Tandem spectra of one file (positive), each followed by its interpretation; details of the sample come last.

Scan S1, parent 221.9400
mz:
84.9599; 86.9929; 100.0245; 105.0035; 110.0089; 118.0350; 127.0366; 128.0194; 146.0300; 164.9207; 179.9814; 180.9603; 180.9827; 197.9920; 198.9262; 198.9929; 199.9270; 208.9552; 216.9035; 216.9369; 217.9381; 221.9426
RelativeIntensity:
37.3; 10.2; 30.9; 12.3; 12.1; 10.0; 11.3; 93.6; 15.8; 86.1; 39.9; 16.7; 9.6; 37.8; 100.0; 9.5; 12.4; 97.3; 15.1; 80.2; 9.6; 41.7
No annotation. It comes off at 0.3 min.

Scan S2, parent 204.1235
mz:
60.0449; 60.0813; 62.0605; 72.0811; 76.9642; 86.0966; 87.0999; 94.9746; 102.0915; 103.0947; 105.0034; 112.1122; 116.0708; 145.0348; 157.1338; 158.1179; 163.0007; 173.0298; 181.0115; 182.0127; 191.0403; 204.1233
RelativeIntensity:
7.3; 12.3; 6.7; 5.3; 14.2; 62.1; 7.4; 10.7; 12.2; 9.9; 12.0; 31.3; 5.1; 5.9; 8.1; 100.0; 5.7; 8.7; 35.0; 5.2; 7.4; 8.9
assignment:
C2H6NO+; C3H10N+; C2H8NO+; C4H10N+; -; C5H12N+; -; -; C5H12NO+; -; -; C7H14N+; C5H10NO2+; -; -; C8H16NO2+; -; -; -; -; -; precursor
Composition C9H18NO4+; not identified further. Confidence 0.99. It comes off at 0.4 min.

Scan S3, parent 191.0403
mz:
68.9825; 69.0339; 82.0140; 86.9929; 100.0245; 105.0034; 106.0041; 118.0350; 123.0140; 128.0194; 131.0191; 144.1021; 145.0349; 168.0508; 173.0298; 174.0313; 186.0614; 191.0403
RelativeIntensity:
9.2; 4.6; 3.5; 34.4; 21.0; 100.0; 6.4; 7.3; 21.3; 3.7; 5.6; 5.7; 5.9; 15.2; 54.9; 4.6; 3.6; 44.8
No confident match or formula. It comes off at 0.4 min.

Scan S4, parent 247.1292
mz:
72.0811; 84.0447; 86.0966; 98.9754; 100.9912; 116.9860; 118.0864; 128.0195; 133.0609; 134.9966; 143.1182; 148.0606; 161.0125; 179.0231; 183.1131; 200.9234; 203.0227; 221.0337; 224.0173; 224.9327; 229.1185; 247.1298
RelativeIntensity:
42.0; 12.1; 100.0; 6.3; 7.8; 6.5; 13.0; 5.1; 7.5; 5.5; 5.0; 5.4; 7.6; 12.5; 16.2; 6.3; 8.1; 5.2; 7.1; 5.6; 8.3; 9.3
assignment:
C4H10N+; C4H6NO+; C5H12N+; -; -; -; C5H12NO2+; -; C4H9N2O3+; -; C7H15N2O+; C5H10NO4+; -; -; C9H15N2O2+; -; -; -; -; -; C10H17N2O4+; precursor
Likely formula C10H18N2O5 ([M+H]+, ion C10H19N2O5+). Confidence 0.90. It comes off at 0.4 min.
Chance of each structure for C10H18N2O5 [M+H]+: Ile-Asp, CCC(C)C(N)C(=O)NC(CC(=O)O)C(=O)O, p=0.14; Leu-Asp, CC(C)CC(N)C(=O)NC(CC(=O)O)C(=O)O, p=0.12; Asp-Ile, CCC(C)C(NC(=O)C(N)CC(=O)O)C(=O)O, p=0.03; none of these, p=0.71

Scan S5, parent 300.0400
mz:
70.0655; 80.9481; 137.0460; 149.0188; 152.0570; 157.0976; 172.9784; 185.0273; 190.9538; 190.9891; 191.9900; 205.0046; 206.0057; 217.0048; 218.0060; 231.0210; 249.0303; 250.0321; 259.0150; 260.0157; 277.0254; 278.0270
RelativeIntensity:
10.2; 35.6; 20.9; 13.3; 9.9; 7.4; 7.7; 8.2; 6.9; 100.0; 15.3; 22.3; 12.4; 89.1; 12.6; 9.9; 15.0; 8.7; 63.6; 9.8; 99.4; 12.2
Unassigned. It comes off at 0.4 min.

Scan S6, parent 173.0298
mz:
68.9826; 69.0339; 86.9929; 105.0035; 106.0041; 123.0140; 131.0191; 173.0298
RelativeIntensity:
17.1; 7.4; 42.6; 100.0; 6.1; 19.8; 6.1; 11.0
Unknown. It comes off at 0.4 min.

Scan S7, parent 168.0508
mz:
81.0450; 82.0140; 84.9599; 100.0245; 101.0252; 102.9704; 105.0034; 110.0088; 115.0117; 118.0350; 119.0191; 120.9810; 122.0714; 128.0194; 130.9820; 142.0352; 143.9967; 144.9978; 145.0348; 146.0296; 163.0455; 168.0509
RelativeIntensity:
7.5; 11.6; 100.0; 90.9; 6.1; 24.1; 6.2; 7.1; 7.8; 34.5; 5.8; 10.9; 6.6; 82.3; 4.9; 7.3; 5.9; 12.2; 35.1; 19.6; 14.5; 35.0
No confident match or formula. It comes off at 0.4 min.

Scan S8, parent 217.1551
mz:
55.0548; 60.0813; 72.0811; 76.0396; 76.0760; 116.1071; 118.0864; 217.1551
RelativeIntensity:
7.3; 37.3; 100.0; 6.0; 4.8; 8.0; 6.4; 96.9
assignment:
C4H7+; C3H10N+; C4H10N+; C2H6NO2+; C3H10NO+; C6H14NO+; C5H12NO2+; precursor
Composition C10H21N2O3+; not identified further. Likely class: Carboxylic acids and derivatives. Confidence 1.00. It comes off at 0.4 min.

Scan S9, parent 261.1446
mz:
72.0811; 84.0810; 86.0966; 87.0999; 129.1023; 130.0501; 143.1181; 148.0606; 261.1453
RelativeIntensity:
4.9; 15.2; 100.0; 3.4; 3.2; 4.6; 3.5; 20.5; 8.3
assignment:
C4H10N+; C5H10N+; C5H12N+; -; C6H13N2O+; C5H8NO3+; C7H15N2O+; C5H10NO4+; precursor
C11H20N2O5, seen as [M+H]+. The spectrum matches Leu-Glu, CC(C)CC(N)C(=O)NC(CCC(=O)O)C(=O)O (MSI level 2). No standard was run, so an isomer is possible. It comes off at 0.4 min.

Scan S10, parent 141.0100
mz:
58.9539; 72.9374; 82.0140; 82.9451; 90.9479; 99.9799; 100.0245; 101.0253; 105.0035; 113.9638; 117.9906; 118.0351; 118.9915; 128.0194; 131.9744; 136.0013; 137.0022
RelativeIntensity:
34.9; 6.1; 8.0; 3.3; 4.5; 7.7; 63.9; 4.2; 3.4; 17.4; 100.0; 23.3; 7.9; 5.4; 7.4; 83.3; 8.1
Not annotated. It comes off at 0.4 min.

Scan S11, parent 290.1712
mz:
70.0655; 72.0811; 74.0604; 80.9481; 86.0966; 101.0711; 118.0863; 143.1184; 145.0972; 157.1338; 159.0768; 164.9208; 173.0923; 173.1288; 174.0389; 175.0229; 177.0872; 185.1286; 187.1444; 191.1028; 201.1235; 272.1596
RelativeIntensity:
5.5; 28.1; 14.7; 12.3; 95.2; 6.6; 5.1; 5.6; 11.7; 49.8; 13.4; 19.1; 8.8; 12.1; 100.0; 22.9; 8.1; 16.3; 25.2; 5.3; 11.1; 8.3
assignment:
C4H8N+; C4H10N+; C3H8NO+; -; C5H12N+; C4H9N2O+; C5H12NO2+; C7H15N2O+; C6H13N2O2+; C8H17N2O+; C6H11N2O3+; -; C7H13N2O3+; C8H17N2O2+; C6H8NO5+; -; C6H13N2O4+; C9H17N2O2+; C9H19N2O2+; C7H15N2O4+; C9H17N2O3+; C12H22N3O4+
Likely formula C12H23N3O5 ([M+H]+, ion C12H24N3O5+). Confidence 0.95. It comes off at 0.4 min.
Chance of each structure for C12H23N3O5 [M+H]+: Leu-Ala-Ser, CC(C)CC(N)C(=O)NC(C)C(=O)NC(CO)C(=O)O, p=0.14; none of these, p=0.86

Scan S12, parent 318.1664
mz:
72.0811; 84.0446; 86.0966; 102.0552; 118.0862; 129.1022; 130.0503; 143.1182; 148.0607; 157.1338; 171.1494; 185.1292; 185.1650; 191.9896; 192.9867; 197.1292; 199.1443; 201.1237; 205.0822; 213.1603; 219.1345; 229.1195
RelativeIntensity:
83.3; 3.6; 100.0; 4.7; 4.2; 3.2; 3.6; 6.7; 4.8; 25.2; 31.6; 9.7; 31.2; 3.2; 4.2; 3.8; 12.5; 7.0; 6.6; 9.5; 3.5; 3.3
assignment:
C4H10N+; -; C5H12N+; C4H8NO2+; C5H12NO2+; -; -; C7H15N2O+; C5H10NO4+; C8H17N2O+; C9H19N2O+; C9H17N2O2+; C10H21N2O+; -; -; -; C10H19N2O2+; C9H17N2O3+; C7H13N2O5+; C11H21N2O2+; -; -
Likely formula C13H23N3O6 ([M+H]+, ion C13H24N3O6+). Confidence 0.98. It comes off at 0.4 min.
Chance of each structure for C13H23N3O6 [M+H]+: Ala-Val-Glu, CC(N)C(=O)NC(C(=O)NC(CCC(=O)O)C(=O)O)C(C)C, p=0.09; Val-Ala-Glu, CC(NC(=O)C(N)C(C)C)C(=O)NC(CCC(=O)O)C(=O)O, p=0.07; Gly-Ile-Glu, CCC(C)C(NC(=O)CN)C(=O)NC(CCC(=O)O)C(=O)O, p=0.03; none of these, p=0.81

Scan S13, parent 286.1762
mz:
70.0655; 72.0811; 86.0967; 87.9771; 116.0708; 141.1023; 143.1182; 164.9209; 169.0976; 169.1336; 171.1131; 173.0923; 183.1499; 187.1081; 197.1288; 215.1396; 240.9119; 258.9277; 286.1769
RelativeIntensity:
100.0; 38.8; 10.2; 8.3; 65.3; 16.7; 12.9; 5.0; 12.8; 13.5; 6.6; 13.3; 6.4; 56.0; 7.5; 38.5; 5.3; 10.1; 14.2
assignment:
C4H8N+; C4H10N+; C5H12N+; -; C5H10NO2+; C7H13N2O+; C7H15N2O+; -; C8H13N2O2+; C9H17N2O+; C8H15N2O2+; C7H13N2O3+; C10H19N2O+; C8H15N2O3+; C10H17N2O2+; C10H19N2O3+; -; -; precursor
Likely formula C13H23N3O4 ([M+H]+, ion C13H24N3O4+). Confidence 0.97. It comes off at 0.5 min.

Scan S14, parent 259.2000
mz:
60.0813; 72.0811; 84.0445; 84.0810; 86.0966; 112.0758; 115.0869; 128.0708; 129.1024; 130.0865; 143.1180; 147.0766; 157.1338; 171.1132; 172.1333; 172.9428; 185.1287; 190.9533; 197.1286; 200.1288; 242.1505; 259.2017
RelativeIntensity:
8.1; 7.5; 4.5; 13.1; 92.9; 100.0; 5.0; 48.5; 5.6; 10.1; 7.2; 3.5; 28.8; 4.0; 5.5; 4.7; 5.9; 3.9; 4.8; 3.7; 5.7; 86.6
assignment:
C3H10N+; C4H10N+; C4H6NO+; C5H10N+; C5H12N+; C6H10NO+; C5H11N2O+; C6H10NO2+; C6H13N2O+; C6H12NO2+; C7H15N2O+; -; C8H17N2O+; -; C9H18NO2+; -; C9H17N2O2+; -; C10H17N2O2+; -; -; precursor
Composition C13H27N2O3+; not identified further. Confidence 1.00. It comes off at 0.5 min.

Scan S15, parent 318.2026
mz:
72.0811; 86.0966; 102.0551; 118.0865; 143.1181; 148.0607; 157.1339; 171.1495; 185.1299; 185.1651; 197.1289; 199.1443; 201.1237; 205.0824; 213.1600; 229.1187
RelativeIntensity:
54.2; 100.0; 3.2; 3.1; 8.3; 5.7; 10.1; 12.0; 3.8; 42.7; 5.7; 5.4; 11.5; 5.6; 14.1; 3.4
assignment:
C4H10N+; C5H12N+; -; -; C7H15N2O+; C5H10NO4+; C8H17N2O+; C9H19N2O+; -; C10H21N2O+; C10H17N2O2+; C10H19N2O2+; C9H17N2O3+; C7H13N2O5+; C11H21N2O2+; -
Likely formula C14H27N3O5 ([M+H]+, ion C14H28N3O5+). Likely class: Polypeptides. Confidence 0.96. It comes off at 0.5 min.
Chance of each structure for C14H27N3O5 [M+H]+: Val-Ile-Ser, CCC(C)C(NC(=O)C(N)C(C)C)C(=O)NC(CO)C(=O)O, p=0.13; Val-Leu-Ser, CC(C)CC(NC(=O)C(N)C(C)C)C(=O)NC(CO)C(=O)O, p=0.06; Ile-Val-Ser, CCC(C)C(N)C(=O)NC(C(=O)NC(CO)C(=O)O)C(C)C, p=0.06; Leu-Val-Ser, CC(C)CC(N)C(=O)NC(C(=O)NC(CO)C(=O)O)C(C)C, p=0.03; none of these, p=0.72

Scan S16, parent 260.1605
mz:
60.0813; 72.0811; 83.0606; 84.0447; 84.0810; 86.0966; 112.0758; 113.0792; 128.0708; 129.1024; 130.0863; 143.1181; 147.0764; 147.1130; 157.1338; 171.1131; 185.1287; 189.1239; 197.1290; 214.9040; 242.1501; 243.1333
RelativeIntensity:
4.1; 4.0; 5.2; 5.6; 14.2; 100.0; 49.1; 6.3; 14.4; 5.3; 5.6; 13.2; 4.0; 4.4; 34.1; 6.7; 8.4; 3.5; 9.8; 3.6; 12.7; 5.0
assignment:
C3H10N+; C4H10N+; C4H7N2+; C4H6NO+; C5H10N+; C5H12N+; C6H10NO+; -; C6H10NO2+; C6H13N2O+; C6H12NO2+; C7H15N2O+; C5H11N2O3+; C6H15N2O2+; C8H17N2O+; C8H15N2O2+; C9H17N2O2+; -; C10H17N2O2+; -; C11H20N3O3+; C11H19N2O4+
Likely formula C11H21N3O4 ([M+H]+, ion C11H22N3O4+). Confidence 0.95. It comes off at 0.5 min.

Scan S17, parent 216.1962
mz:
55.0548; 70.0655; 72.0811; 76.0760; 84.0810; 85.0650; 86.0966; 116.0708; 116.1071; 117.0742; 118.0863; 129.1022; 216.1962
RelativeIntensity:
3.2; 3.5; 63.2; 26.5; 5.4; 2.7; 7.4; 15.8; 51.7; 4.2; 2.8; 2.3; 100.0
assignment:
C4H7+; C4H8N+; C4H10N+; C3H10NO+; C5H10N+; C5H9O+; C5H12N+; C5H10NO2+; C6H14NO+; -; C5H12NO2+; -; precursor
Likely formula C12H25NO2 ([M+H]+, ion C12H26NO2+). Confidence 0.96. It comes off at 0.5 min.
Chance of each structure: 1-(2-hydroxypropyl)-2,2,6,6-tetramethylpiperidin-4-ol, CC(O)CN1C(C)(C)CC(O)CC1(C)C as [M+H]+, p=0.15; 1-(3-hydroxypropyl)-2,2,6,6-tetramethylpiperidin-4-ol, CC1(C)CC(O)CC(C)(C)N1CCCO as [M+H]+ (in silico), p=0.08; CC1(C)CC(O)CC(C)(C)[N+]1(C)CCO as [M]+, p=0.03; none of these, p=0.74

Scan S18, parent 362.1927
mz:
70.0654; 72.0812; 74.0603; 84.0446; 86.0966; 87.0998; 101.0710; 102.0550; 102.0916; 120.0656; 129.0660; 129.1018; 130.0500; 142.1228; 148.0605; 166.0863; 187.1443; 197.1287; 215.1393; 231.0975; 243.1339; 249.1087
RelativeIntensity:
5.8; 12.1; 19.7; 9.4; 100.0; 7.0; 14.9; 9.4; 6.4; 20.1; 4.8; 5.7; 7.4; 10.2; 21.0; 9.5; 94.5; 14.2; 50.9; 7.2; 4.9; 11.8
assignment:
C4H8N+; C4H10N+; C3H8NO+; C4H6NO+; C5H12N+; -; C4H9N2O+; C4H8NO2+; C5H12NO+; C4H10NO3+; C5H9N2O2+; C6H13N2O+; C5H8NO3+; C8H16NO+; C5H10NO4+; C9H12NO2+; C9H19N2O2+; C10H17N2O2+; C10H19N2O3+; C9H15N2O5+; C11H19N2O4+; C9H17N2O6+
Likely formula C15H27N3O7 ([M+H]+, ion C15H28N3O7+). Likely class: Polypeptides. Confidence 0.98. It comes off at 0.5 min.
Chance of each structure for C15H27N3O7 [M+H]+: Leu-Thr-Glu, CC(C)CC(N)C(=O)NC(C(=O)NC(CCC(=O)O)C(=O)O)C(C)O, p=0.12; Ile-Thr-Glu, CCC(C)C(N)C(=O)NC(C(=O)NC(CCC(=O)O)C(=O)O)C(C)O, p=0.09; none of these, p=0.79

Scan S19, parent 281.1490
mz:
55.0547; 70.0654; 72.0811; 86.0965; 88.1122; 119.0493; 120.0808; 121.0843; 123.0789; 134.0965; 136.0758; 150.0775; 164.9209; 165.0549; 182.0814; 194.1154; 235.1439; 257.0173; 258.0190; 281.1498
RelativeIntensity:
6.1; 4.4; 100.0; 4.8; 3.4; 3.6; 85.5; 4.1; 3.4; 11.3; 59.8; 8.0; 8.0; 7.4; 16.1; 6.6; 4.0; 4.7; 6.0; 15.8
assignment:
C4H7+; C4H8N+; C4H10N+; C5H12N+; -; -; C8H10N+; -; -; C9H12N+; C8H10NO+; -; -; C9H9O3+; C9H12NO3+; -; C13H19N2O2+; -; -; precursor
Likely formula C14H20N2O4 ([M+H]+, ion C14H21N2O4+). Confidence 0.96. It comes off at 0.5 min.
Chance of each structure for C14H20N2O4 [M+H]+: Val-Tyr, CC(C)C(N)C(=O)NC(Cc1ccc(O)cc1)C(=O)O, p=0.17; Tyrosyl-Valine, CC(C)C(NC(=O)C(N)Cc1ccc(O)cc1)C(=O)O, p=0.04; none of these, p=0.79

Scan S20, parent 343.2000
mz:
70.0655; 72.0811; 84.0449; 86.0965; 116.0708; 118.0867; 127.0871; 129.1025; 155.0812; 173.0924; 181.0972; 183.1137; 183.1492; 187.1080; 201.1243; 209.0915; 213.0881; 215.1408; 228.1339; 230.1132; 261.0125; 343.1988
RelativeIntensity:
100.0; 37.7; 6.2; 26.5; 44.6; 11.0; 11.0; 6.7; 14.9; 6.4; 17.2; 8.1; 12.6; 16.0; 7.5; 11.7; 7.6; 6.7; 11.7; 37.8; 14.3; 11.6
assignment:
C4H8N+; C4H10N+; C4H6NO+; C5H12N+; C5H10NO2+; C5H12NO2+; C6H11N2O+; C6H13N2O+; C7H11N2O2+; C7H13N2O3+; C9H13N2O2+; C9H15N2O2+; C10H19N2O+; C8H15N2O3+; C9H17N2O3+; C10H13N2O3+; C9H13N2O4+; -; C10H18N3O3+; C9H16N3O4+; -; precursor
Likely formula C15H26N4O5 ([M+H]+, ion C15H27N4O5+). Confidence 0.95. It comes off at 0.5 min.

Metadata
Source given for the study: environmental samples
Mass spectrometer: Q Exactive
Preparation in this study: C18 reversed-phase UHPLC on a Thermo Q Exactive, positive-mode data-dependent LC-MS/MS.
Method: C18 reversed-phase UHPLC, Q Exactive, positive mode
Project: EMP 500 Metabolomics
Repository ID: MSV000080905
